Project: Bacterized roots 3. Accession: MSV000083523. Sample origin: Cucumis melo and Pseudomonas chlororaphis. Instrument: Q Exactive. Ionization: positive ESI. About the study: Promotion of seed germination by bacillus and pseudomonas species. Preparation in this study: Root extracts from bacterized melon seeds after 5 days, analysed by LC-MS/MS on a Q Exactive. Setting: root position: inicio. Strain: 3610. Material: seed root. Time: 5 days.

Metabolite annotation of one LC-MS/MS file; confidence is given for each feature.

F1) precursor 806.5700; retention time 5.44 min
strong (>30%): 184.0734 [C5H15NO4P+]
medium (5-30%): 86.0965 [C5H12N+] 124.9997 [C2H6O4P+] 146.9819 623.5001 [C34H72O7P+]
Result: [M+H]+ of PC 38:6, C46H80NO8P.

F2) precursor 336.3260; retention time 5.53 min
strong (>30%): 81.0701 [C6H9+] 83.0856 [C6H11+] 95.0856 [C7H11+] 97.1012 [C7H13+] 109.1013 [C8H13+] 121.1014 [C9H13+] 123.1167 [C9H15+] 301.2887 [C22H37+] 319.2995 [C22H39O+] 336.3259 [C22H42NO+ (precursor)]
medium (5-30%): 79.0545 [C6H7+] 86.0605 [C4H8NO+] 93.0699 [C7H9+] 97.0646 [C6H9O+] 100.0757 [C5H10NO+] 105.0696 [C8H9+] 107.0855 [C8H11+] 111.0804 [C7H11O+] 111.1168 [C8H15+] 119.0856 [C9H11+] 125.1326 [C9H17+] 133.1012 [C10H13+] 135.1170 [C10H15+] 137.1325 [C10H17+] 142.1226 [C8H16NO+] 147.1170 [C11H15+] 149.1323 [C11H17+] 151.1479 [C11H19+] 161.1324 [C12H17+] 163.1487 [C12H19+] 175.1478 [C13H19+] 189.1640 221.2281
weak (<5%): 85.1014 [C6H13+] 91.0545 [C7H7+] 114.0914 [C6H12NO+]
Result: The ion is C22H42NO+.

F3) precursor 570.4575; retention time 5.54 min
strong (>30%): 89.0598 [C4H9O2+] 133.0858 [C6H13O3+] 371.2282 [C16H35O9+]
medium (5-30%): 177.1120 [C8H17O4+]
Result: Ion C29H64NO9+, likely [M+NH4]+ of C29H60O9; structure open. Likely class: Organooxygen compounds.
Possible structures for C29H60O9 [M+NH4]+ (probability): CCCCCCCCCCCC(C)OCCOCCOCCOCCOCCOCCOCCOCCO: 0.26; CCCCCCCCCCCCCOCCOCCOCCOCCOCCOCCOCCOCCO: 0.14; CCCCCCCCCCC(CC)OCCOCCOCCOCCOCCOCCOCCOCCO (in silico): 0.04; CCCCCCC(CCCCCC)OCCOCCOCCOCCOCCOCCOCCOCCO (in silico): 0.03; not listed: 0.53

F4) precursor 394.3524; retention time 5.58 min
strong (>30%): 89.0598 133.0860 195.1227 [C8H19O5+]
medium (5-30%): 151.0966 [C6H15O4+] 177.1123 312.2896 [C19H38NO2+]
weak (<5%): 107.0705 255.2327 348.0407
Result: The ion is C21H48NO5+. Likely class: Organooxygen compounds.

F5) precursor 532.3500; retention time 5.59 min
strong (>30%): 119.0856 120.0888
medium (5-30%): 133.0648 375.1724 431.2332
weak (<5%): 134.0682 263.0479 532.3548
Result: Unassigned.

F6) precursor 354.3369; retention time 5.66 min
strong (>30%): 81.0701 [C6H9+] 83.0857 [C6H11+] 95.0855 [C7H11+] 97.1013 [C7H13+] 109.1013 [C8H13+] 111.1168 [C8H15+] 319.2997 [C22H39O+] 354.3367 [C22H44NO2+ (precursor)]
medium (5-30%): 85.1013 [C6H13+] 107.0855 [C8H11+] 121.1014 [C9H13+] 123.1167 [C9H15+] 125.0962 [C8H13O+] 125.1326 [C9H17+] 133.1013 135.1167 [C10H15+] 137.1324 147.1170 149.1322 [C11H17+] 155.1430 163.1481 [C12H19+] 165.1273 [C11H17O+] 175.1483 179.1434 [C12H19O+] 221.1900 301.2882 309.3150 337.3105 [C22H41O2+]
weak (<5%): 97.0646 [C6H9O+] 103.0755 111.0803 [C7H11O+] 119.0856 141.1273 [C9H17O+] 161.1326 205.1946 235.2063
Result: Level 3: related to the [M+H]+ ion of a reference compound, NCCCCCCCCCCCCCCCC(=O)C1CCCCC1, with +O (+15.9949 Da). That gives C22H43NO2 ([M+H]+). The formula is firmer than the structure.

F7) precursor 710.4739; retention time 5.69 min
strong (>30%): 79.0544 [C6H7+] 93.0700 [C7H9+] 121.1012 [C9H13+] 581.4570 595.4669
medium (5-30%): 81.0700 [C6H9+] 83.0854 [C6H11+] 91.0542 [C7H7+] 95.0855 [C7H11+] 105.0701 [C8H9+] 107.0855 [C8H11+] 109.1011 [C8H13+] 119.0857 [C9H11+] 131.0859 [C10H11+] 135.1167 [C10H15+] 145.1011 [C11H13+] 147.1168 [C11H15+] 169.0263 173.1333 [C13H17+] 317.2476 [C21H33O2+] 335.2553 [C19H36NaO3+]
weak (<5%): 113.0005 133.1012 [C10H13+] 134.9810 [CH5NaO4P+] 159.1180 161.1323 [C12H17+] 187.1471 250.8161
Result: The ion is C37H70NNaO8P+. Another ion of the same compound would help confirm this.

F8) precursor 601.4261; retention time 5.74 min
strong (>30%): 165.0910 [C10H13O2+] 221.1538 [C14H21O2+]
medium (5-30%): 81.0700 [C6H9+] 83.0856 [C6H11+] 93.0700 [C7H9+] 95.0857 [C7H11+] 105.0699 [C8H9+] 107.0856 [C8H11+] 109.1011 [C8H13+] 119.0852 [C9H11+] 121.1011 [C9H13+] 123.0804 [C8H11O+] 131.0857 [C10H11+] 133.1012 [C10H13+] 137.0958 [C9H13O+] 143.0858 [C11H11+] 145.1010 [C11H13+] 147.0804 [C10H11O+] 157.1013 [C12H13+] 159.1171 [C12H15+] 161.0965 [C11H13O+] 161.1327 [C12H17+] 163.1114 [C11H15O+] 171.1166 [C13H15+] 173.1330 [C13H17+] 181.1218 [C11H17O2+] 183.1168 [C14H15+] 195.1173 [C15H15+] 197.1324 [C15H17+] 203.1437 [C14H19O+] 521.3607 [C34H49O4+] 601.4312 [C40H57O4+ (precursor)]
weak (<5%): 151.0753 [C9H11O2+] 189.1270 [C13H17O+] 209.1317 [C16H17+] 352.2383
Result: The ion is C40H57O4+.

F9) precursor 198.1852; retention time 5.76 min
strong (>30%): 81.0701 [C6H9+] 83.0857 [C6H11+] 97.1013 [C7H13+] 107.0856 [C8H11+] 163.1482 [C12H19+] 181.1590 [C12H21O+] 198.1853 [C12H24NO+ (precursor)]
medium (5-30%): 86.0602 [C4H8NO+] 91.0543 93.0699 [C7H9+] 95.0855 [C7H11+] 97.0650 [C6H9O+] 100.0758 [C5H10NO+] 109.1010 [C8H13+] 111.0806 [C7H11O+] 114.0914 [C6H12NO+] 121.1012 [C9H13+] 125.0964 [C8H13O+] 128.1071 [C7H14NO+] 139.1481 [C10H19+] 142.1227 [C8H16NO+] 156.1741
weak (<5%): 85.0651 [C5H9O+] 98.0969 [C6H12N+] 99.0805 [C6H11O+] 123.1173 [C9H15+] 135.1170 [C10H15+] 139.1122 [C9H15O+]
Result: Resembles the [M+H-H2O]+ spectrum of 3-hydroxylauric acid (CCCCCCCCCC(O)CC(=O)O, m/z 199.1693); the precursor differs by +HN -O. That gives C12H24NO+. Most simply O replaced by NH (such as acid to amide), position undetermined.

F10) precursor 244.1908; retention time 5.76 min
strong (>30%): 81.0701 [C6H9+] 83.0857 [C6H11+] 95.0855 [C7H11+] 97.1013 [C7H13+] 121.1012 [C9H13+] 163.1482 [C12H19+] 181.1588 [C12H21O+]
medium (5-30%): 79.0546 [C6H7+] 93.0699 [C7H9+] 97.0649 [C6H9O+] 99.0805 [C6H11O+] 107.0856 [C8H11+] 109.1013 [C8H13+] 111.0805 [C7H11O+] 111.1171 [C8H15+] 123.1168 [C9H15+] 125.0960 [C8H13O+] 133.1006 [C10H13+] 135.1169 [C10H15+] 139.1119 [C9H15O+] 173.1326 [C13H17+] 198.1853 [C12H24NO+] 209.1539 [C13H21O2+] 226.1806 [C13H24NO2+] 227.1643 [C13H23O3+] 244.1903 [C13H26NO3+ (precursor)]
weak (<5%): 85.0649 [C5H9O+] 114.0915 131.0856 [C10H11+] 180.1750 [C12H22N+]
Result: The ion is C13H26NO3+.

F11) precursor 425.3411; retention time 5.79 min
strong (>30%): 81.0701 [C6H9+] 95.0856 [C7H11+] 137.1326 [C10H17+] 407.3311 [C29H43O+]
medium (5-30%): 91.0541 [C7H7+] 93.0698 [C7H9+] 97.0648 [C6H9O+] 107.0855 [C8H11+] 109.1013 [C8H13+] 119.0854 [C9H11+] 121.1013 [C9H13+] 131.0853 [C10H11+] 133.1012 [C10H13+] 135.1167 [C10H15+] 147.1168 [C11H15+] 157.1015 [C12H13+] 159.1172 [C12H15+] 251.1792 [C19H23+] 253.1957 [C19H25+] 269.1917 389.3230 425.3414 [C29H45O2+ (precursor)]
weak (<5%): 83.0858 [C6H11+] 97.1011 105.0697 [C8H9+] 155.0857 [C12H11+] 161.0966 [C11H13O+] 161.1325 [C12H17+] 171.1166 [C13H15+] 173.1327 177.1272 [C12H17O+] 187.1484 197.1327 [C15H17+] 211.1482 271.2062 287.2002 [C19H27O2+]
Result: The ion is C29H45O2+.

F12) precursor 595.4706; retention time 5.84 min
strong (>30%): 79.0545 [C6H7+] 81.0700 [C6H9+] 91.0543 [C7H7+] 93.0699 [C7H9+] 95.0853 [C7H11+] 107.0854 [C8H11+] 109.1013 [C8H13+] 121.1011 [C9H13+] 135.1170 [C10H15+] 595.4720 [C39H63O4+ (precursor)]
medium (5-30%): 83.0859 [C6H11+] 105.0699 [C8H9+] 117.0699 [C9H9+] 119.0854 [C9H11+] 131.0854 [C10H11+] 133.1011 [C10H13+] 145.1011 [C11H13+] 147.1167 [C11H15+] 159.1163 [C12H15+] 161.1329 [C12H17+] 173.1319 [C13H17+] 175.1484 [C13H19+] 261.2207 [C18H29O+] 345.4241 367.8205 566.7512
Result: The ion is C39H63O4+. Likely class: Glycerolipids.
